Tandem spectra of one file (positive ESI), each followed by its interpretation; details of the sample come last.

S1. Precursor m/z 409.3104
57.0703	18	C4H9+
69.0702	100	C5H9+
81.0700	21	C6H9+
83.0856	34	C6H11+
95.0855	22	C7H11+
107.0854	15	C8H11+
109.1012	12	C8H13+
121.1012	12	C9H13+
131.0855	23	C10H11+
133.1011	13	C10H13+
145.1011	15	C11H13+
157.1013	12	C12H13+
159.1169	11	C12H15+
183.1168	18	C14H15+
185.1324	13	C14H17+
197.1326	14	C15H17+
199.1484	12	C15H19+
211.1479	11	C16H19+
363.3051	11	C27H39+
381.3153	27	C27H41O+
391.2993	36	C28H39O+
409.3094	32	C28H41O2+ precursor
Best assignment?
The ion is C28H41O2+. Retention 290 s.

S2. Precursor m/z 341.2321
55.0546	34	C4H7+
57.0703	40	C4H9+
67.0545	48	C5H7+
69.0701	87	C5H9+
81.0699	93	C6H9+
83.0855	95	C6H11+
93.0698	40	C7H9+
95.0854	79	C7H11+
97.1011	69	C7H13+
105.0697	42	C8H9+
107.0854	33	C8H11+
109.1010	48	C8H13+
119.0854	91	C9H11+
121.1010	40	C9H13+
123.1166	32	C9H15+
133.1010	94	C10H13+
147.1166	54	C11H15+
161.1323	33	C12H17+
165.0908	50	C10H13O2+
179.1064	32	C11H15O2+
217.1949	100	C16H25+
263.1999	46	C17H27O2+
What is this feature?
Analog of Acaranoic acid (CCCCCCCCCCC1CC(C(=O)O)C(C)C(=O)O1); mass difference +42.0106, +C2H2O. Ion C19H33O5+, neutral C19H32O5. Most simply an acetyl group added, position undetermined. The link is tentative. Retention 278 s.

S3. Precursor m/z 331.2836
55.0547	31	C4H7+
57.0703	46	C4H9+
67.0545	74	C5H7+
69.0701	64	C5H9+
71.0857	74	C5H11+
81.0700	100	C6H9+
83.0856	77	C6H11+
91.0542	64	C7H7+
93.0699	45	C7H9+
95.0855	89	C7H11+
97.1011	75	C7H13+
99.0804	36	C6H11O+
107.0855	48	C8H11+
109.1012	75	C8H13+
121.1011	44	C9H13+
133.1011	38	C10H13+
135.1167	39	C10H15+
147.1167	44	C11H15+
151.1119	37	C10H15O+
161.1324	33	C12H17+
245.2259	39	C18H29+
277.2156	79
What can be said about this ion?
Likely formula C19H38O4 ([M+H]+, ion C19H39O4+). Retention 286 s.

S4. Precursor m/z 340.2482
57.0703	8	C4H9+
67.0545	7	C5H7+
69.0701	8	C5H9+
71.0858	10	C5H11+
79.0544	6	C6H7+
81.0700	11	C6H9+
83.0856	7	C6H11+
85.0648	10	C5H9O+
93.0698	8	C7H9+
95.0855	10	C7H11+
97.1012	11	C7H13+
99.0804	12	C6H11O+
107.0855	11	C8H11+
109.1012	7	C8H13+
125.0960	11	C8H13O+
137.0960	6	C9H13O+
175.1117	8	C12H15O+
193.1223	13	C12H17O2+
245.1897	18	C17H25O+
273.1845	23	C18H25O2+
291.1948	100	C18H27O3+
292.1978	7
What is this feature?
The ion is C19H34NO4+. Retention 276 s.

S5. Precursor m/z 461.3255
55.0547	17	C4H7+
57.0704	26	C4H9+
69.0702	100	C5H9+
81.0699	28	C6H9+
83.0856	52	C6H11+
93.0698	24	C7H9+
95.0854	29	C7H11+
107.0857	28	C8H11+
109.1013	17	C8H13+
111.0808	19	C7H11O+
119.0858	17	C9H11+
121.0647	18	C8H9O+
121.1011	20	C9H13+
123.1169	18	C9H15+
125.1324	24	C9H17+
145.1012	14	C11H13+
173.0957	27	C12H13O+
191.1065	34	C12H15O2+
305.2463	67	C20H33O2+
397.3107	29	C27H41O2+
425.3070	23	C28H41O3+
443.3186	29
Identity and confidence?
The ion is C28H45O5+. Retention 287 s.

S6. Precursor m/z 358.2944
67.0545	48	C5H7+
69.0701	34	C5H9+
71.0494	63	C4H7O+
79.0543	37	C6H7+
81.0700	81	C6H9+
83.0856	27	C6H11+
93.0699	64	C7H9+
95.0855	86	C7H11+
107.0854	58	C8H11+
109.1011	46	C8H13+
119.0855	38	C9H11+
121.1012	100	C9H13+
127.1116	52	C8H15O+
133.1011	35	C10H13+
135.1165	48	C10H15+
147.1168	41	C11H15+
149.0960	56	C10H13O+
149.1327	31	C11H17+
165.1276	30	C11H17O+
199.1326	33	C11H19O3+
277.2155	28	C18H29O2+
291.2314	61	C19H31O2+
What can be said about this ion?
Likely formula C20H36O4 ([M+NH4]+, ion C20H40NO4+). Retention 276 s.

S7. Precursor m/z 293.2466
67.0545	51	C5H7+
69.0701	11	C5H9+
79.0543	9	C6H7+
81.0700	100	C6H9+
83.0856	8	C6H11+
93.0698	15	C7H9+
95.0855	90	C7H11+
107.0855	13	C8H11+
109.1012	37	C8H13+
121.1011	13	C9H13+
123.1167	23	C9H15+
131.0854	8	C10H11+
135.1167	12	C10H15+
137.1324	22	C10H17+
149.1324	11	C11H17+
151.1482	12	C11H19+
159.1169	7	C12H15+
163.1480	8	C12H19+
173.1324	12
243.2104	9	C18H27+
261.2210	9	C18H29O+
293.2472	39	C19H33O2+ precursor
What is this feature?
The ion is C19H33O2+. Likely class: Fatty Acyls. Retention 284 s.

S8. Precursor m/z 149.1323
67.0545	24	C5H7+
69.0702	9	C5H9+
79.0545	16	C6H7+
81.0700	47	C6H9+
83.0858	3	C6H11+
86.0066	7
87.0441	7
91.0541	3	C7H7+
93.0699	53	C7H9+
95.0851	7	C7H11+
105.0337	14
105.0700	3	C8H9+
107.0855	45	C8H11+
108.0555	2
109.0760	4
109.0920	2
110.0839	3
121.0284	7
121.1013	21	C9H13+
131.0860	4
133.0763	6
149.1325	100	C11H17+ precursor
Annotation?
The ion is C11H17+. Retention 277 s.

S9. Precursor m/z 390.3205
67.0545	27	C5H7+
71.0494	46	C4H7O+
71.0858	18	C5H11+
81.0700	29	C6H9+
83.0856	14	C6H11+
93.0699	15	C7H9+
95.0854	18	C7H11+
97.1012	16	C7H13+
99.0804	13	C6H11O+
107.0854	13	C8H11+
109.1012	44	C8H13+
125.0961	23	C8H13O+
149.0233	40
155.1066	39	C9H15O2+
155.1429	15	C10H19O+
159.1167	13	C12H15+
173.1173	100	C9H17O3+
177.1273	15	C12H17O+
187.1328	76	C10H19O3+
203.1275	22	C10H19O4+
241.1786	22
277.2156	23	C18H29O2+
Annotation?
Likely formula C21H40O5 ([M+NH4]+, ion C21H44NO5+). Likely class: Fatty Acyls. Retention 280 s.

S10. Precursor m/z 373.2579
67.0545	36	C5H7+
69.0701	48	C5H9+
81.0700	72	C6H9+
83.0856	41	C6H11+
93.0698	47	C7H9+
95.0854	67	C7H11+
97.1011	40	C7H13+
107.0855	38	C8H11+
109.1011	46	C8H13+
119.0855	50	C9H11+
121.1011	63	C9H13+
133.1010	67	C10H13+
135.1167	51	C10H15+
147.1167	42	C11H15+
245.2260	41	C18H29+
255.1740	45	C18H23O+
273.1845	100	C18H25O2+
274.1879	39
287.2001	45	C19H27O2+
291.2311	48	C19H31O2+
305.2104	63	C19H29O3+
323.2209	60	C19H31O4+
Identity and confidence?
Best ion formula, uncertain: C20H37O6+. Retention 282 s.

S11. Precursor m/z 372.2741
67.0545	24	C5H7+
81.0700	43	C6H9+
93.0698	31	C7H9+
95.0854	39	C7H11+
107.0855	31	C8H11+
109.1012	22	C8H13+
121.1011	47	C9H13+
133.1009	25	C10H13+
135.1167	42	C10H15+
145.1011	21	C11H13+
147.1167	29	C11H15+
161.0960	22	C11H13O+
163.1118	21	C11H15O+
175.1116	24	C12H15O+
193.1219	22	C12H17O2+
255.1740	42	C18H23O+
273.1844	100	C18H25O2+
277.2155	37	C18H29O2+
287.2000	47	C19H27O2+
291.1950	35	C18H27O3+
305.2107	67	C19H29O3+
323.2212	76	C19H31O4+
Best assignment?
Likely formula C20H34O5 ([M+NH4]+, ion C20H38NO5+). Retention 283 s.

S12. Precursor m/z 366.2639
67.0545	13	C5H7+
69.0701	9	C5H9+
81.0699	16	C6H9+
83.0856	9	C6H11+
95.0491	9	C6H7O+
95.0854	14	C7H11+
97.1012	14	C7H13+
107.0854	14	C8H11+
109.1012	11	C8H13+
125.0961	16	C8H13O+
140.1432	22	C9H18N+
154.1227	16	C9H16NO+
163.1118	10	C11H15O+
182.1541	9	C11H20NO+
275.1997	18	C18H27O2+
277.2156	10	C18H29O2+
292.2265	21	C18H30NO2+
306.2417	20	C19H32NO2+
307.2250	42	C19H31O3+
324.2528	22	C19H34NO3+
334.2379	9	C20H32NO3+
366.2647	100	C21H36NO4+ precursor
Annotation?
The ion is C21H36NO4+. Retention 289 s.

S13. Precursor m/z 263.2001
67.0545	19	C5H7+
69.0702	21	C5H9+
81.0700	40	C6H9+
91.0543	21	C7H7+
93.0697	27	C7H9+
95.0491	36	C6H7O+
95.0857	21	C7H11+
105.0699	36	C8H9+
107.0853	18	C8H11+
109.1010	23	C8H13+
119.0855	62	C9H11+
133.1011	71	C10H13+
147.1168	34	C11H15+
161.1321	22	C12H17+
165.0906	25	C10H13O2+
189.1632	16	C14H21+
192.1093	20
201.1141	19
203.1799	46	C15H23+
217.1948	75	C16H25+
245.1900	19	C17H25O+
263.2008	100	C17H27O2+ precursor
Best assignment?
The ion is C17H27O2+. Retention 280 s.

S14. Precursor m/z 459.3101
57.0703	27	C4H9+
67.0545	18	C5H7+
69.0702	100	C5H9+
71.0860	16	C5H11+
81.0700	46	C6H9+
83.0857	51	C6H11+
89.0598	37
93.0701	25	C7H9+
95.0855	39	C7H11+
105.0699	14	C8H9+
107.0856	25	C8H11+
109.1012	27	C8H13+
119.0855	19	C9H11+
121.1011	22	C9H13+
133.0859	16
133.1011	16	C10H13+
163.1485	18	C12H19+
181.1223	22	C11H17O2+
399.2112	23
417.2203	14
423.2898	26	C28H39O3+
441.2988	38	C28H41O4+
Best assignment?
The ion is C28H43O5+. Retention 282 s.

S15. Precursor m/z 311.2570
55.0547	17	C4H7+
67.0545	64	C5H7+
69.0701	38	C5H9+
71.0857	63	C5H11+
79.0543	16	C6H7+
81.0700	100	C6H9+
83.0856	26	C6H11+
93.0698	26	C7H9+
95.0854	88	C7H11+
97.1011	37	C7H13+
99.0803	53	C6H11O+
107.0854	33	C8H11+
109.1011	48	C8H13+
121.1011	20	C9H13+
123.1167	23	C9H15+
125.0960	37	C8H13O+
135.1167	26	C10H15+
137.1324	22	C10H17+
147.1167	37	C11H15+
243.2104	18	C18H27+
261.2208	26	C18H29O+
279.2312	69	C18H31O2+
Identity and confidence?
The ion is C19H35O3+. Likely class: Fatty Acyls. Retention 283 s.

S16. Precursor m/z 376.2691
55.0546	38	C4H7+
57.0703	28	C4H9+
67.0545	53	C5H7+
69.0702	39	C5H9+
71.0858	22	C5H11+
81.0700	51	C6H9+
83.0856	44	C6H11+
93.0698	26	C7H9+
95.0854	55	C7H11+
97.1012	45	C7H13+
109.1012	49	C8H13+
119.0856	27	C9H11+
121.1010	34	C9H13+
133.1011	27	C10H13+
165.0911	26	C10H13O2+
217.1954	53	C16H25+
263.2004	34	C17H27O2+
273.1850	25	C18H25O2+
291.1950	22	C18H27O3+
327.2162	100	C18H31O5+
341.2319	75	C19H33O5+
345.0978	43
Identity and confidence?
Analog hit: Isorangiformic acid | CCCCCCCCCCCCCCC(C(=O)O)C(CC(=O)O)C(=O)OC | [M+NH4]+ | delta -28.0313 | -C2H4. Ion C19H38NO6+, neutral C19H34O6. Most simply C2H4 fewer (chain two carbons shorter), position undetermined. The link is tentative. Retention 281 s.

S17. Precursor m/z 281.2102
57.0703	68	C4H9+
67.0545	53	C5H7+
69.0702	81	C5H9+
81.0700	95	C6H9+
83.0856	70	C6H11+
93.0699	39	C7H9+
95.0854	87	C7H11+
97.1011	45	C7H13+
109.1012	39	C8H13+
119.0855	80	C9H11+
121.1011	37	C9H13+
133.1011	78	C10H13+
137.0599	36	C8H9O2+
147.1168	53	C11H15+
149.0234	57
150.0267	58
165.0909	70	C10H13O2+
179.1063	38	C11H15O2+
217.1952	100	C16H25+
235.2052	52	C16H27O+
263.2003	79	C17H27O2+
281.2107	82	C17H29O3+ precursor
What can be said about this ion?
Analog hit: Acaranoic acid | CCCCCCCCCCC1CC(C(=O)O)C(C)C(=O)O1 | [M+H]+ | delta -18.0106 | -H2O. That gives C17H29O3+. Reads as water lost: an anhydro form, or an in-source dehydration ion of the same compound. The scaffold is a hypothesis. Retention 280 s.

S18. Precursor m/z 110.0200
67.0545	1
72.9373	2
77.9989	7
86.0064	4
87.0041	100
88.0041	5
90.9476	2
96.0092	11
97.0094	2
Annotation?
No annotation. Retention 280 s.

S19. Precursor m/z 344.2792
67.0545	70	C5H7+
69.0701	37	C5H9+
71.0857	34	C5H11+
79.0543	25	C6H7+
81.0699	62	C6H9+
83.0856	43	C6H11+
93.0698	47	C7H9+
95.0854	52	C7H11+
97.1011	33	C7H13+
99.0804	29	C6H11O+
107.0854	40	C8H11+
109.1011	85	C8H13+
119.0854	31	C9H11+
121.1010	35	C9H13+
125.0960	34	C8H13O+
133.1010	29	C10H13+
135.1166	28	C10H15+
147.1168	26	C11H15+
155.1066	33	C9H15O2+
161.1324	27	C12H17+
173.1173	97	C9H17O3+
277.2155	100	C18H29O2+
What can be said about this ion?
The ion is C19H38NO4+. Likely class: Fatty Acyls. Retention 279 s.

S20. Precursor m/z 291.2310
55.0547	13	C4H7+
67.0545	29	C5H7+
69.0701	17	C5H9+
79.0543	58	C6H7+
81.0700	44	C6H9+
91.0542	14	C7H7+
93.0698	100	C7H9+
95.0854	35	C7H11+
105.0698	14	C8H9+
107.0855	69	C8H11+
109.1011	20	C8H13+
119.0854	15	C9H11+
121.1011	74	C9H13+
133.1010	23	C10H13+
135.1167	92	C10H15+
147.1167	16	C11H15+
149.1324	50	C11H17+
159.1168	11	C12H15+
161.1324	13	C12H17+
163.1481	16	C12H19+
259.2051	11	C18H27O+
291.2310	57	C19H31O2+ precursor
Annotation?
The ion is C19H31O2+. Likely class: Fatty Acyls. Retention 286 s.

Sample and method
Source given for the study: environmental samples
Instrument: Q Exactive
Preparation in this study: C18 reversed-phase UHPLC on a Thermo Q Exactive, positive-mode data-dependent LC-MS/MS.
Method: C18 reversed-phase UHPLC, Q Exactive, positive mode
Dataset: EMP 500 Metabolomics
Tags: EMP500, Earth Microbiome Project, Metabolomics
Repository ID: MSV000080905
